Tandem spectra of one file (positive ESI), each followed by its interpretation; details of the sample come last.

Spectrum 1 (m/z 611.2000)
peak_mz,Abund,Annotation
85.028,7,C4H5O2+
129.054,14,C6H9O3+
147.066,6,C6H11O4+
151.074,3,
153.020,15,C7H5O4+
177.057,15,C10H9O3+
179.033,3,
195.030,3,
207.068,4,
249.120,3,
281.066,5,C13H13O7+
303.088,100,C16H15O6+
304.091,11,
369.095,3,
431.130,4,
449.144,12,C22H25O10+
450.144,3,
465.137,13,C22H25O11+
466.140,3,
608.203,3,
608.233,3,
611.199,3,C28H35O15+ precursor
Result: Neohesperidin, COc1ccc(C2CC(=O)c3c(O)cc(OC4OC(CO)C(O)C(O)C4OC4OC(C)C(O)C(O)C4O)cc3O2)cc1O or a close isomer (C28H34O15, [M+H]+). Confidence 0.96. Observed at 2.2 min.
Chance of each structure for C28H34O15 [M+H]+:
  Hesperidin, COc1ccc(C2CC(=O)c3c(O)cc(OC4OC(COC5OC(C)C(O)C(O)C5O)C(O)C(O)C4O)cc3O2)cc1O 0.30
  Neohesperidin, COc1ccc(C2CC(=O)c3c(O)cc(OC4OC(CO)C(O)C(O)C4OC4OC(C)C(O)C(O)C4O)cc3O2)cc1O 0.15
  other 0.55

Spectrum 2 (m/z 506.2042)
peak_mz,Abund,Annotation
119.049,3,
121.065,16,C8H9O+
138.092,10,C8H12NO+
145.049,2,
147.045,7,C9H7O2+
167.070,3,
175.014,2,
175.041,27,C10H7O3+
177.055,2,
207.066,100,C11H11O4+
208.071,17,
209.075,4,
351.106,4,
369.119,13,C17H21O9+
370.126,6,
488.177,2,
506.204,34,C25H32NO10+ precursor
Result: C25H32NO10+; most likely C25H31NO10 as [M+H]+. No structure assigned. Confidence 0.96. Observed at 2.2 min.
Chance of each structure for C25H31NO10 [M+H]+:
  COc1cc(C=CC(=O)OCC2OC(Oc3ccc(CCN)cc3)C(O)C(O)C2O)cc(OC)c1O (in silico) 0.19
  other 0.81

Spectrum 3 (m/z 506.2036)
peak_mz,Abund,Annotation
121.002,3,
137.067,3,
145.029,19,C9H5O2+
145.069,4,
146.036,3,
147.043,4,
149.061,5,C9H9O2+
150.092,5,C9H12NO+
175.078,4,
175.152,4,
177.056,82,C10H9O3+
178.059,15,
188.071,4,C11H10NO2+
190.089,8,
199.142,3,
206.121,3,
326.141,100,C19H20NO4+
327.146,12,
344.158,6,
345.098,3,
456.164,3,
473.196,4,
Result: C25H32NO10+; most likely C25H31NO10 as [M+H]+. No structure assigned. Confidence 0.96. Observed at 2.4 min.

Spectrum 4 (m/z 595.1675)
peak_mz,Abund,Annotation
177.058,12,
207.068,10,C11H11O4+
249.112,8,C14H17O4+
287.057,100,C15H11O6+
288.060,22,
313.073,19,C17H13O6+
339.086,12,C19H15O6+
343.083,29,C18H15O7+
344.086,10,
353.103,8,C20H17O6+
367.083,15,C20H15O7+
368.083,7,
409.094,5,
427.112,10,C15H23O14+
445.117,19,
449.107,33,C21H21O11+
450.111,9,
463.131,41,
464.131,9,
575.199,6,
593.215,6,
595.169,66,C27H31O15+ precursor
Result: Ion formula C27H31O15+; adduct and structure open. Confidence 1.00. Observed at 2.4 min.

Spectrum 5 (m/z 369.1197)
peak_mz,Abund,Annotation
119.052,7,
122.103,4,
175.040,25,C10H7O3+
207.024,4,
207.066,100,C11H11O4+
208.075,22,
224.105,5,
225.080,5,
238.078,4,
271.096,4,
280.868,4,
309.083,6,
316.053,4,
318.122,4,
326.086,7,
327.153,5,
332.075,4,
333.074,5,
339.146,4,
351.108,10,C17H19O8+
353.102,4,
369.117,17,C17H21O9+ precursor
Result: C17H21O9+; most likely C17H20O9 as [M+H]+. No structure assigned. Confidence 0.91. Observed at 2.5 min.

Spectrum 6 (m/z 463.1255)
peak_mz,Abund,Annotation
177.059,5,
191.075,4,
207.056,5,
227.040,5,C6H11O9+
313.074,33,C17H13O6+
314.078,12,
327.090,7,C18H15O6+
328.050,8,
338.076,5,
339.088,7,C19H15O6+
343.082,51,C18H15O7+
344.083,5,
353.102,10,C20H17O6+
357.078,5,
367.081,12,C20H15O7+
405.120,5,C20H21O9+
409.091,5,C22H17O8+
427.106,13,C22H19O9+
428.117,5,
445.113,16,C22H21O10+
446.119,6,
463.125,100,C22H23O11+ precursor
Result: Ion formula C22H23O11+; adduct and structure open. Confidence 1.00. Observed at 2.5 min.

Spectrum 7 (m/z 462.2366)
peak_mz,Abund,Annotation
136.077,79,C8H10NO+
137.078,9,
143.083,13,C6H11N2O2+
143.118,8,C7H15N2O+
171.114,12,C8H15N2O2+
190.127,8,
193.098,34,C10H13N2O2+
200.105,15,C8H14N3O3+
221.094,11,C11H13N2O3+
292.129,9,
313.073,12,
320.160,15,
335.173,20,C16H23N4O4+
343.083,14,
363.168,35,C17H23N4O5+
367.079,8,
391.197,25,C19H27N4O5+
417.217,10,C21H29N4O5+
434.240,45,C21H32N5O5+
435.242,9,
445.113,10,
462.235,100,C22H32N5O6+ precursor
Result: C22H32N5O6+; most likely C22H31N5O6 as [M+H]+. No structure assigned. Confidence 0.99. Observed at 2.6 min.

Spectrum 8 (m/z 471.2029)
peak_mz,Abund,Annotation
95.049,5,C6H7O+
143.086,2,
149.061,4,C9H9O2+
159.117,3,
161.061,30,C10H9O2+
185.096,2,
187.077,3,C12H11O2+
197.092,3,
213.091,3,C14H13O2+
339.196,3,C22H27O3+
367.192,5,C23H27O4+
389.178,3,C25H25O4+
407.184,6,C25H27O5+
409.210,5,
411.185,3,C24H27O6+
425.197,57,C25H29O6+
426.202,17,
427.211,8,C25H31O6+
428.213,3,
435.179,5,C26H27O6+
453.190,5,C26H29O7+
471.202,100,C26H31O8+ precursor
Result: Level 3: C26H30O8 | [M+H]+ | Limonin or isomer | CC1(C)OC2CC(=O)OCC23C1CC(=O)C1(C)C3CCC2(C)C(c3ccoc3)OC(=O)C3OC321. Observed at 2.6 min.

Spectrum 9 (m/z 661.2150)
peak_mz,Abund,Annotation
105.072,5,
137.063,5,
145.030,13,C9H5O2+
147.041,5,
149.061,4,C9H9O2+
161.068,5,
177.057,100,C10H9O3+
201.055,8,C12H9O3+
208.058,5,
285.070,4,
323.154,5,
325.103,11,
337.110,10,C20H17O5+
355.117,29,C20H19O6+
373.129,17,C20H21O7+
374.137,8,
453.254,4,
481.084,5,
497.248,6,
535.184,7,C26H31O12+
536.190,5,
557.280,5,
Result: Ion formula C32H37O15+; adduct and structure open. Confidence 0.98. Observed at 2.6 min.

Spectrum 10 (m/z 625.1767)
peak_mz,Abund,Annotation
85.029,6,C4H5O2+
147.068,2,
302.047,3,
317.014,3,
317.067,100,C16H13O7+
318.071,21,
479.117,14,C22H23O12+
480.123,4,
622.026,9,
623.254,2,
Result: [M+H]+ of isorhamnetin-3-O-rutinoside (C28H32O16); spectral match. COc1cc(-c2oc3cc(O)cc(O)c3c(=O)c2OC2OC(COC3OC(C)C(O)C(O)C3O)C(O)C(O)C2O)ccc1O Could also be Isorhamnetin 3-O-neohesperidoside (COc1cc(-c2oc3cc(O)cc(O)c3c(=O)c2OC2OC(CO)C(O)C(O)C2OC2OC(C)C(O)C(O)C2O)ccc1O). Observed at 2.7 min.

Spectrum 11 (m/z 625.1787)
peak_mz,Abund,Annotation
149.059,5,C9H9O2+
177.057,9,C10H9O3+
241.074,8,
284.829,5,
302.075,9,
302.102,12,
316.995,6,
317.027,9,
317.067,100,C16H13O7+
318.073,19,
340.123,5,
355.119,5,C20H19O6+
443.126,5,
463.112,5,C18H23O14+
479.115,8,
538.115,5,
541.640,6,
558.023,5,
597.004,5,
622.027,50,
623.028,15,
625.170,14,
Result: Ion formula C28H33O16+; adduct and structure open. Likely class: Flavonoids. Confidence 0.99. Observed at 2.7 min.

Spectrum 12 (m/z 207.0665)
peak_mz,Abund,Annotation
91.054,4,C7H7+
119.050,16,C8H7O+
132.021,2,
134.038,1,
135.046,2,C8H7O2+
136.052,2,
145.030,2,
147.045,21,C9H7O2+
148.048,3,
149.026,3,
157.042,3,
164.049,1,
175.040,43,C10H7O3+
176.043,5,
179.070,6,C10H11O3+
207.066,100,C11H11O4+ precursor
Result: Ion formula C11H11O4+; adduct and structure open. Likely class: Cinnamic acids and derivatives. Possibly formed in the source. Confidence 1.00. Observed at 2.8 min.

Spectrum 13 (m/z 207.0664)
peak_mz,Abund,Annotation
91.054,3,C7H7+
119.051,13,C8H7O+
120.052,2,
132.021,2,
133.025,1,
135.045,2,
136.054,3,
136.870,1,
143.999,1,
147.045,14,C9H7O2+
148.046,3,
157.040,3,
174.999,2,
175.040,51,C10H7O3+
176.042,5,
179.071,5,C10H11O3+
184.968,1,
192.033,1,
200.883,1,
207.066,100,C11H11O4+ precursor
Result: Ion formula C11H11O4+; adduct and structure open. Likely class: Cinnamic acids and derivatives. Possibly formed in the source. Confidence 1.00. Observed at 2.8 min.

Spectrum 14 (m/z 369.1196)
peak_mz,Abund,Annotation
81.033,5,C5H5O+
119.049,10,C8H7O+
127.042,3,
137.061,2,
147.046,18,C9H7O2+
148.050,2,
151.040,2,
153.018,3,
175.040,39,C10H7O3+
177.056,6,C10H9O3+
179.070,3,
207.066,100,C11H11O4+
208.070,11,
209.076,2,
225.078,3,
301.072,4,
344.092,3,
351.109,18,C17H19O8+
352.114,3,
369.119,25,C17H21O9+ precursor
Result: Ion formula C17H21O9+; adduct and structure open. Confidence 1.00. Observed at 2.8 min.

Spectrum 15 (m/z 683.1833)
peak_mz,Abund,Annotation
127.040,5,C6H7O3+
137.061,2,
145.049,3,
164.071,2,
177.055,3,
187.071,2,
319.049,9,C15H11O8+
344.056,5,
347.042,10,C16H11O9+
362.067,10,
377.014,4,
377.089,100,C18H17O9+
378.091,21,
379.099,2,
400.185,3,
681.216,2,
683.190,16,C30H35O18+ precursor
Result: C30H35O18+; most likely C30H34O18 as [M+H]+. No structure assigned. Confidence 0.92. Observed at 3.0 min.

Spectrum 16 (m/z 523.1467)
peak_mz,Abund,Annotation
119.048,2,
120.054,2,
127.039,2,
147.046,9,C9H7O2+
175.039,22,C10H7O3+
176.043,2,
177.053,6,
179.069,4,
207.066,100,C11H11O4+
208.070,9,
297.075,2,
298.069,2,
351.108,6,C17H19O8+
352.112,3,
359.112,5,C19H19O7+
369.118,14,C17H21O9+
370.125,4,
481.245,2,
498.493,3,
507.503,4,
508.001,4,
509.270,3,
Result: C24H27O13+; most likely C24H26O13 as [M+H]+. No structure assigned. Confidence 0.95. Observed at 3.0 min.

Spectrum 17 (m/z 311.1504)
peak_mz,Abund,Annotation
79.055,5,C6H7+
85.029,6,C4H5O2+
93.072,20,C7H9+
97.031,4,
107.086,12,C8H11+
109.029,5,C6H5O2+
119.087,6,C9H11+
121.102,100,C9H13+
122.102,10,
125.059,4,
127.040,12,C6H7O3+
131.086,6,C10H11+
147.083,4,C10H11O+
149.096,45,C10H13O+
151.098,4,
167.108,13,C10H15O2+
168.107,4,
192.913,4,
251.123,3,
290.058,5,
293.142,21,C16H21O5+
311.149,29,C16H23O6+ precursor
Result: Ion formula C16H23O6+; adduct and structure open. Confidence 1.00. Observed at 3.1 min.

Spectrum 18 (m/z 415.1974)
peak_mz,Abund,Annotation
87.044,6,C4H7O2+
93.070,20,C7H9+
111.042,6,
119.085,40,C9H11+
121.102,100,C9H13+
122.105,8,
127.040,5,C6H7O3+
139.113,7,C9H15O+
145.049,10,C6H9O4+
147.065,11,C6H11O4+
149.098,99,C10H13O+
163.114,7,
165.092,7,C10H13O2+
167.107,42,C10H15O2+
275.131,6,
283.158,16,
293.139,26,C16H21O5+
311.149,57,C16H23O6+
312.151,17,
322.170,5,
393.118,10,
397.177,9,
Result: Ion formula C20H31O9+; adduct and structure open. Confidence 0.99. Observed at 3.1 min.

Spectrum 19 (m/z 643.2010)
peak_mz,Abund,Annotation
137.062,18,
201.056,29,C12H9O3+
207.064,7,
208.072,7,
213.056,7,C13H9O3+
249.090,8,C17H13O2+
250.066,8,
265.087,8,C17H13O3+
277.091,7,C11H17O8+
291.069,9,
293.081,10,C18H13O4+
305.082,37,C19H13O4+
306.088,8,
309.111,8,C19H17O4+
325.110,59,C19H17O5+
337.108,67,C20H17O5+
338.102,11,
339.132,7,C13H23O10+
355.119,100,C20H19O6+
356.122,22,
517.178,28,C26H29O11+
641.250,14,
Result: Ion formula C32H35O14+; adduct and structure open. Confidence 0.98. Observed at 3.3 min.

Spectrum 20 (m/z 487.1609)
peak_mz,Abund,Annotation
137.060,7,C8H9O2+
186.033,4,
201.057,11,
205.067,12,C15H9O+
222.067,6,
233.059,9,C16H9O2+
234.065,6,
237.091,4,
250.062,12,
265.087,15,C17H13O3+
266.093,8,
278.053,6,
279.103,4,C18H15O3+
292.075,7,
293.083,19,C18H13O4+
294.088,4,
297.111,5,C18H17O4+
307.096,22,C19H15O4+
325.108,100,C19H17O5+
326.112,16,
469.154,10,C25H25O9+
487.164,31,C25H27O10+ precursor
Result: Ion formula C25H27O10+; adduct and structure open. Confidence 0.95. Observed at 3.5 min.

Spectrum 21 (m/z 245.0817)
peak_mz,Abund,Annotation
116.064,5,
166.987,5,
173.067,6,
184.050,5,
185.058,9,
188.051,5,
189.057,13,C11H9O3+
197.062,6,C13H9O2+
201.068,6,
203.031,3,
203.071,43,C12H11O3+
204.079,14,
212.027,4,
212.055,8,
213.046,3,
215.037,6,
218.117,5,
227.071,17,C14H11O3+
229.053,5,C13H9O4+
229.162,3,
230.068,4,
245.083,100,C14H13O4+ precursor
Result: Ion formula C14H13O4+; adduct and structure open. Confidence 0.94. Observed at 3.8 min.
Chance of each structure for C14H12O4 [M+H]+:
  Suberenone, COc1cc2oc(=O)ccc2cc1C=CC(C)=O 0.17
  7-methoxy-8-[(E)-3-oxobut-1-enyl]chromen-2-one, COc1ccc2ccc(=O)oc2c1C=CC(C)=O 0.07
  7-Acetonyl-5-hydroxy-6-methyl-1,4-NQ, CC(=O)Cc1cc2c(c(O)c1C)C(=O)C=CC2=O 0.04
  other 0.72

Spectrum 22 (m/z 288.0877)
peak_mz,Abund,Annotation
184.039,1,
216.067,5,C12H10NO3+
230.046,6,C12H8NO4+
245.068,4,
273.064,73,
274.067,10,
288.088,100,C15H14NO5+ precursor
Result: C15H14NO5+; most likely C15H13NO5 as [M+H]+. No structure assigned. Confidence 1.00. Observed at 4.2 min.

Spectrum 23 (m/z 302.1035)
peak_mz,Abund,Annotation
198.052,3,
201.044,2,
216.068,2,
228.070,2,
230.082,3,C13H12NO3+
241.079,2,
242.080,2,
244.061,13,C13H10NO4+
245.061,5,
257.070,1,
258.079,3,
259.087,4,
266.952,2,
272.055,6,C14H10NO5+
273.051,2,
286.073,10,C15H12NO5+
286.973,2,
287.081,71,
288.087,9,
289.080,2,
302.104,100,C16H16NO5+ precursor
Result: C16H16NO5+; most likely C16H15NO5 as [M+H]+. No structure assigned. Confidence 0.97. Observed at 4.9 min.
Chance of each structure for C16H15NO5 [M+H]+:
  Citpressine I, COc1cc(O)c2c(=O)c3ccc(O)c(OC)c3n(C)c2c1 0.32
  grandisine I, COc1cc(O)c2c(=O)c3ccc(OC)c(O)c3n(C)c2c1 0.09
  other 0.59

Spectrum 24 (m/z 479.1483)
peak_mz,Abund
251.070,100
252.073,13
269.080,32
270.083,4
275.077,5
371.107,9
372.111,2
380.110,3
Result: Ion formula C28H24NaO6+; adduct and structure open. Likely class: Coumarins and derivatives. Confidence 0.99. Observed at 5.4 min.

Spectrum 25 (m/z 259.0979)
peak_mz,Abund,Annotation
159.080,1,
184.052,1,
189.054,1,
201.051,3,
202.027,1,
203.034,1,C11H7O4+
213.054,3,C13H9O3+
216.940,1,
217.050,1,
218.946,1,
227.071,8,C14H11O3+
228.074,2,
229.052,22,C13H9O4+
230.054,2,
234.949,1,
235.950,1,
243.068,3,C14H11O4+
244.075,3,
248.940,1,
252.951,2,
254.962,1,
259.097,100,C15H15O4+ precursor
Result: Tentative: Xanthoxyletin (C15H14O4, [M+H]+), COc1c2c(cc3oc(=O)ccc13)OC(C)(C)C=C2, or a close isomer. Observed at 5.7 min.

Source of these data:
Organism: Citrus sinensis
Instrument: maXis 4G
Preparation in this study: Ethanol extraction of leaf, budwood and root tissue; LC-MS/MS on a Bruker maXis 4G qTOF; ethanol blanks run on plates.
Strain: Hamlin scion
Extract: ethanol
Setting: orchard grove
Material: Budwood
Health: Survivor
Disease rating: 1
Genotype: rootstock Swingle
Study: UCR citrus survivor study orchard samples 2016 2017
